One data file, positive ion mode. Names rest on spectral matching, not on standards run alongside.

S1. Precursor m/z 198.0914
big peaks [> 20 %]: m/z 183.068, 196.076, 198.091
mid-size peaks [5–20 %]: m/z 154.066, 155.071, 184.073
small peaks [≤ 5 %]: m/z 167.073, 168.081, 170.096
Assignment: The ion is C13H12NO+. Eluted at 657 s.
Fragment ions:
- 198.091 C13H12NO+ (precursor)
- 183.068 C12H9NO+•
- 170.096 C12H12N+ (CO lost)
- 168.081 C12H10N+ (CH2O lost)
- 167.073 C12H9N+•
- 154.066 C11H8N+ (C2H4O lost)

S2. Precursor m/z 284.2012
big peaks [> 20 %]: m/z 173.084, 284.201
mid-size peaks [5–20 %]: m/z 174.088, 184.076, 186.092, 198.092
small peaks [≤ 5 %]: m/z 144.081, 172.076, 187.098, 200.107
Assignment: The ion is C19H26NO+. Likely class: Quinolines and derivatives. Eluted at 654 s.
Fragment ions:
- 284.201 C19H26NO+ (precursor)
- 200.107 C13H14NO+ (C6H12 lost)
- 198.092 C13H12NO+ (C6H14 lost)
- 186.092 C12H12NO+ (C7H14 lost)
- 184.076 C12H10NO+
- 173.084 C11H11NO+•
- 172.076 C11H10NO+
- 144.081 C10H10N+

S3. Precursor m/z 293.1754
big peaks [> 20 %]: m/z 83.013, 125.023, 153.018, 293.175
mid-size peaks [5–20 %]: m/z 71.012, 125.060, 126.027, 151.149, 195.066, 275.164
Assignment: The ion is C17H25O4+. Eluted at 643 s.
Fragment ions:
- 293.175 C17H25O4+ (precursor)
- 275.164 C17H23O3+ (H2O lost)
- 153.018 C7H5O4+
- 151.149 C11H19+
- 125.060 C7H9O2+
- 125.023 C6H5O3+
- 83.013 C4H3O2+
- 71.012 C3H3O2+

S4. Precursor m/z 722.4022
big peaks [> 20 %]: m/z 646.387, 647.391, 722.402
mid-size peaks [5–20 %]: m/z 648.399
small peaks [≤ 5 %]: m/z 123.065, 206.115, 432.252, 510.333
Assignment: Not annotated. Eluted at 648 s.

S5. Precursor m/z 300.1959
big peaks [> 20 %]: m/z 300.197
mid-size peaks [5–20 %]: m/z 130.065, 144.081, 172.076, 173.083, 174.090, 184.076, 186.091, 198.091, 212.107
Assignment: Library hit: CCCCCCC=CCc1c(C)c(O)c2ccccc2[n+]1[O-]; C19H25NO2; [M+H]+. A positional isomer or stereoisomer could give the same spectrum. Eluted at 653 s.
Fragment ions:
- 300.197 C19H26NO2+ (precursor)
- 212.107 C14H14NO+ (C5H12O lost)
- 198.091 C13H12NO+
- 186.091 C12H12NO+
- 184.076 C12H10NO+
- 173.083 C11H11NO+•
- 172.076 C11H10NO+
- 144.081 C10H10N+
- 130.065 C9H8N+

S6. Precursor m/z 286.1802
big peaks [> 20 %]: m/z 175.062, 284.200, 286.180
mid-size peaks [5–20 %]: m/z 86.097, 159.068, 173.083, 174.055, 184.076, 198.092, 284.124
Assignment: No confident match or formula. Eluted at 650 s.

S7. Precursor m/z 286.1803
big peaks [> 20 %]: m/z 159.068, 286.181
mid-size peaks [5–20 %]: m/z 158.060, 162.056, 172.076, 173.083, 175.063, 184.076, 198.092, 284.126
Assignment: Level 2: C18H23NO2 | [M+H]+ | CCCCCC=CCc1c(C)c(O)c2ccccc2[n+]1[O-]. Eluted at 640 s.
Fragment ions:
- 286.181 C18H24NO2+ (precursor)
- 198.092 C13H12NO+ (C5H12O lost)
- 184.076 C12H10NO+
- 175.063 C10H9NO2+•
- 173.083 C11H11NO+•
- 172.076 C11H10NO+
- 162.056 C9H8NO2+
- 159.068 C10H9NO+•
- 158.060 C10H8NO+

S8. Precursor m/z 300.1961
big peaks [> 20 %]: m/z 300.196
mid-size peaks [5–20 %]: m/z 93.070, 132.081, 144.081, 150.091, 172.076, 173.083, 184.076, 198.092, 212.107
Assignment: Level 3: C19H25NO2 | [M+H]+ | CCCCCCC=CCc1c(C)c(O)c2ccccc2[n+]1[O-] or isomer. Eluted at 650 s.
Fragment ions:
- 300.196 C19H26NO2+ (precursor)
- 212.107 C14H14NO+ (C5H12O lost)
- 198.092 C13H12NO+
- 184.076 C12H10NO+
- 173.083 C11H11NO+•
- 172.076 C11H10NO+
- 144.081 C10H10N+
- 132.081 C9H10N+

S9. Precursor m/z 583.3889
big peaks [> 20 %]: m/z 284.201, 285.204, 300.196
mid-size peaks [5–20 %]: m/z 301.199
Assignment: No annotation. Eluted at 657 s.

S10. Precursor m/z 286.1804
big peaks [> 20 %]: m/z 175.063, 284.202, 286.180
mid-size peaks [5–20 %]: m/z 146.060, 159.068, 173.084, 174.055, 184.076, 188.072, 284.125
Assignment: C18H24NO2+; most likely C18H23NO2 as [M+H]+. No structure assigned. Likely class: Quinolines and derivatives. Eluted at 649 s.
Chance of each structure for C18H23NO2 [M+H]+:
- 1-hydroxy-2-(non-1-en-1-yl)quinolin-4-one, CCCCCCCC=Cc1cc(=O)c2ccccc2n1O (0.40)
- 1-hydroxy-3-methyl-2-[(E)-oct-2-enyl]quinolin-4-one, CCCCCC=CCc1c(C)c(=O)c2ccccc2n1O (0.18)
- other (0.42)
Fragment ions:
- 286.180 C18H24NO2+ (precursor)
- 184.076 C12H10NO+
- 175.063 C10H9NO2+•
- 174.055 C10H8NO2+
- 173.084 C11H11NO+•
- 159.068 C10H9NO+•
- 146.060 C9H8NO+

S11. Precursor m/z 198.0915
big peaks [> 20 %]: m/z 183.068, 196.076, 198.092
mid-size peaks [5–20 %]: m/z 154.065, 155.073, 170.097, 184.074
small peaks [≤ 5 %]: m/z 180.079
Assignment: The ion is C13H12NO+. Eluted at 656 s.
Fragment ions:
- 198.092 C13H12NO+ (precursor)
- 183.068 C12H9NO+•
- 170.097 C12H12N+ (CO lost)
- 155.073 C11H9N+•
- 154.065 C11H8N+ (C2H4O lost)

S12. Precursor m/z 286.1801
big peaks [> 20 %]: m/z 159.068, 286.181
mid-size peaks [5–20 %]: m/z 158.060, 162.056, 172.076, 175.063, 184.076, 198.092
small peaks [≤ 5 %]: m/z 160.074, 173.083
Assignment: Level 2: C18H23NO2 | [M+H]+ | C(CC=CCc1c(C)c(O)c2ccccc2[n+]1[O-])CCC. Eluted at 636 s.
Fragment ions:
- 286.181 C18H24NO2+ (precursor)
- 198.092 C13H12NO+ (C5H12O lost)
- 184.076 C12H10NO+
- 175.063 C10H9NO2+•
- 173.083 C11H11NO+•
- 172.076 C11H10NO+
- 162.056 C9H8NO2+
- 159.068 C10H9NO+•
- 158.060 C10H8NO+

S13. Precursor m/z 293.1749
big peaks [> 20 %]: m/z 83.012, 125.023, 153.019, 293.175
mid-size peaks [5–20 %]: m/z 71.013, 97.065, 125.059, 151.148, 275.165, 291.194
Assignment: The ion is C17H25O4+. Eluted at 642 s.
Fragment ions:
- 293.175 C17H25O4+ (precursor)
- 275.165 C17H23O3+ (H2O lost)
- 153.019 C7H5O4+
- 151.148 C11H19+
- 125.059 C7H9O2+
- 125.023 C6H5O3+
- 97.065 C6H9O+
- 83.012 C4H3O2+
- 71.013 C3H3O2+

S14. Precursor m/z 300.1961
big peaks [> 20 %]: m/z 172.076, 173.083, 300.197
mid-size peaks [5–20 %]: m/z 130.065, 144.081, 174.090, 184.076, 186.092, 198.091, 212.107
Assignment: Level 2: C19H25NO2 | [M+H]+ | CCCCCCC=CCc1c(C)c(O)c2ccccc2[n+]1[O-] Co-elutes with S9, which gives this ion as a fragment: possibly formed in the source. Eluted at 654 s.
Fragment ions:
- 300.197 C19H26NO2+ (precursor)
- 212.107 C14H14NO+ (C5H12O lost)
- 198.091 C13H12NO+
- 186.092 C12H12NO+
- 184.076 C12H10NO+
- 173.083 C11H11NO+•
- 172.076 C11H10NO+
- 144.081 C10H10N+
- 130.065 C9H8N+

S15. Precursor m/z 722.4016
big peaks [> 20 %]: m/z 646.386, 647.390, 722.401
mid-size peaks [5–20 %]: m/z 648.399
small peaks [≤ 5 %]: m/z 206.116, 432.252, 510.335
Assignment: Unassigned. Eluted at 646 s.

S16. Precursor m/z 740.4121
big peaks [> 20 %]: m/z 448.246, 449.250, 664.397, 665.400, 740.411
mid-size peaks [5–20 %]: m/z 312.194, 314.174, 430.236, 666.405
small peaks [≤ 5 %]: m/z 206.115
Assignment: No confident match or formula. Eluted at 640 s.

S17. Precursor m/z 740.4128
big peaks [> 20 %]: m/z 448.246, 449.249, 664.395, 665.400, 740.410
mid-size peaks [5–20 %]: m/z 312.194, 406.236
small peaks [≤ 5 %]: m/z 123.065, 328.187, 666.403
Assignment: Unassigned. Eluted at 625 s.

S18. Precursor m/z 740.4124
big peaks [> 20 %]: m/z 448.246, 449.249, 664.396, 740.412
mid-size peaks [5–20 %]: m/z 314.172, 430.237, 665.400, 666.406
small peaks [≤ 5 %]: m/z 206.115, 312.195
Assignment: Not annotated. Eluted at 639 s.

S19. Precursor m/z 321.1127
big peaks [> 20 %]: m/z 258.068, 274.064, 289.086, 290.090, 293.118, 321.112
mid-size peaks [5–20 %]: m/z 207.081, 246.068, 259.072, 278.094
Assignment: C20H17O4+; most likely C20H16O4 as [M+H]+. No structure assigned. Eluted at 645 s.
Chance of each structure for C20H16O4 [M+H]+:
- Betulinan A, COC1=C(c2ccccc2)C(=O)C(OC)=C(c2ccccc2)C1=O (0.13)
- COC12OC1(OC)C1OC1c1c2c2ccccc2c2ccccc12 (0.04)
- other (0.83)
Fragment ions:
- 321.112 C20H17O4+ (precursor)
- 293.118 C19H17O3+ (CO lost)
- 289.086 C19H13O3+ (CH4O lost)
- 278.094 C18H14O3+•
- 258.068 C18H10O2+•
- 246.068 C17H10O2+•
- 207.081 C15H11O+

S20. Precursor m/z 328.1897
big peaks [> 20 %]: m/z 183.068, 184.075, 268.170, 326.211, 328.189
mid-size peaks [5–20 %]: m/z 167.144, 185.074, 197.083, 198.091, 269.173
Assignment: The ion is C20H26NO3+. Likely class: Quinolines and derivatives. Eluted at 625 s.
Fragment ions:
- 328.189 C20H26NO3+ (precursor)
- 268.170 C18H22NO+ (C2H4O2 lost)
- 198.091 C13H12NO+
- 197.083 C13H11NO+•
- 184.075 C12H10NO+
- 183.068 C12H9NO+•
- 167.144 C11H19O+

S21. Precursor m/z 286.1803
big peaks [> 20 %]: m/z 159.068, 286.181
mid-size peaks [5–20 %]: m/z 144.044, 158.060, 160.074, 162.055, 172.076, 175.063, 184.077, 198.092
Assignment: [M+H]+ of C18H23NO2; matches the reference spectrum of CCCCCC=CCc1c(C)c(O)c2ccccc2[n+]1[O-]. Eluted at 637 s.
Fragment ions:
- 286.181 C18H24NO2+ (precursor)
- 198.092 C13H12NO+ (C5H12O lost)
- 175.063 C10H9NO2+•
- 172.076 C11H10NO+
- 162.055 C9H8NO2+
- 159.068 C10H9NO+•
- 158.060 C10H8NO+
- 144.044 C9H6NO+

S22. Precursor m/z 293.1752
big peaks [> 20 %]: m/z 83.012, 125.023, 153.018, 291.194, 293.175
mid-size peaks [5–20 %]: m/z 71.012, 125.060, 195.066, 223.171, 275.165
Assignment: The ion is C17H25O4+. Eluted at 640 s.
Fragment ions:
- 293.175 C17H25O4+ (precursor)
- 275.165 C17H23O3+ (H2O lost)
- 195.066 C10H11O4+ (C7H14 lost)
- 153.018 C7H5O4+
- 125.060 C7H9O2+
- 125.023 C6H5O3+
- 83.012 C4H3O2+
- 71.012 C3H3O2+

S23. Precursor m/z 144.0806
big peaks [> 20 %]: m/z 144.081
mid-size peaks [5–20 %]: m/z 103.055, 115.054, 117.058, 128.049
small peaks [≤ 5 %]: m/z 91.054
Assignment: The ion is C10H10N+. Eluted at 658 s.
Fragment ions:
- 144.081 C10H10N+ (precursor)
- 128.049 C9H6N+ (CH4 lost)
- 117.058 C8H7N+•
- 115.054 C9H7+ (CH3N lost)
- 103.055 C8H7+ (C2H3N lost)
- 91.054 C7H7+ (C3H3N lost)

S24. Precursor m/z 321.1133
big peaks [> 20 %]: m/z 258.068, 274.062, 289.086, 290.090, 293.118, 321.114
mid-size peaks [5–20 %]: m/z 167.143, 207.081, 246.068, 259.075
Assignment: The ion is C20H17O4+. Eluted at 644 s.
Fragment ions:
- 321.114 C20H17O4+ (precursor)
- 293.118 C19H17O3+ (CO lost)
- 289.086 C19H13O3+ (CH4O lost)
- 274.062 C18H10O3+•
- 259.075 C18H11O2+ (C2H6O2 lost)
- 258.068 C18H10O2+•
- 246.068 C17H10O2+•
- 207.081 C15H11O+

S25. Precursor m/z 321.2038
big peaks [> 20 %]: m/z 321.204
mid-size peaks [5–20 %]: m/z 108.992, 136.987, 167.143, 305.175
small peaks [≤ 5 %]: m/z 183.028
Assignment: Unassigned. Eluted at 624 s.

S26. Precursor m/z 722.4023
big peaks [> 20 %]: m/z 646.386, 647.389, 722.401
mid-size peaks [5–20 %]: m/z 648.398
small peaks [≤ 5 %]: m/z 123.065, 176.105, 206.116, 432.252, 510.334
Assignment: Unknown. Eluted at 649 s.

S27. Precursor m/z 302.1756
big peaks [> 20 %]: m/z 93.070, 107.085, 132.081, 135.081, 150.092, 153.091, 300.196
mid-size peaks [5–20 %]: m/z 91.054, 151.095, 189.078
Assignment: C18H24NO3+; most likely C18H23NO3 as [M+H]+. No structure assigned. Eluted at 643 s.
Fragment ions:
- 153.091 C9H13O2+
- 150.092 C9H12NO+
- 135.081 C9H11O+
- 132.081 C9H10N+
- 107.085 C8H11+
- 93.070 C7H9+
- 91.054 C7H7+

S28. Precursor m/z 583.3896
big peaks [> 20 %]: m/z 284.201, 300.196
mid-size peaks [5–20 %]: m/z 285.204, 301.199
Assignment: No annotation. Eluted at 656 s.

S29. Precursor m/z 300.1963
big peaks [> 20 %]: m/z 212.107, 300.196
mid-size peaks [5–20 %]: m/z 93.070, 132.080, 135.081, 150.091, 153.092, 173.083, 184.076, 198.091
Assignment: C19H26NO2+ fits the precursor and fragments; [M+H]+ of C19H25NO2. Structure not assigned. Eluted at 648 s.
Fragment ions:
- 300.196 C19H26NO2+ (precursor)
- 212.107 C14H14NO+ (C5H12O lost)
- 198.091 C13H12NO+
- 184.076 C12H10NO+
- 173.083 C11H11NO+•
- 153.092 C9H13O2+
- 150.091 C9H12NO+
- 135.081 C9H11O+
- 132.080 C9H10N+
- 93.070 C7H9+

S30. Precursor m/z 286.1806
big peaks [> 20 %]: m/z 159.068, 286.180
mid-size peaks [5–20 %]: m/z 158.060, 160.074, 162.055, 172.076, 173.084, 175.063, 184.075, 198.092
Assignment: C18H23NO2, [M+H]+, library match (level 2). SMILES CCCCCC=CCc1c(C)c(O)c2ccccc2[n+]1[O-]. Eluted at 639 s.
Fragment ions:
- 286.180 C18H24NO2+ (precursor)
- 198.092 C13H12NO+ (C5H12O lost)
- 184.075 C12H10NO+
- 175.063 C10H9NO2+•
- 173.084 C11H11NO+•
- 172.076 C11H10NO+
- 162.055 C9H8NO2+
- 159.068 C10H9NO+•
- 158.060 C10H8NO+

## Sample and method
Source: Burkholderia thailandensis
Acquired on: impact II
Material: bacterial culture extract
Repository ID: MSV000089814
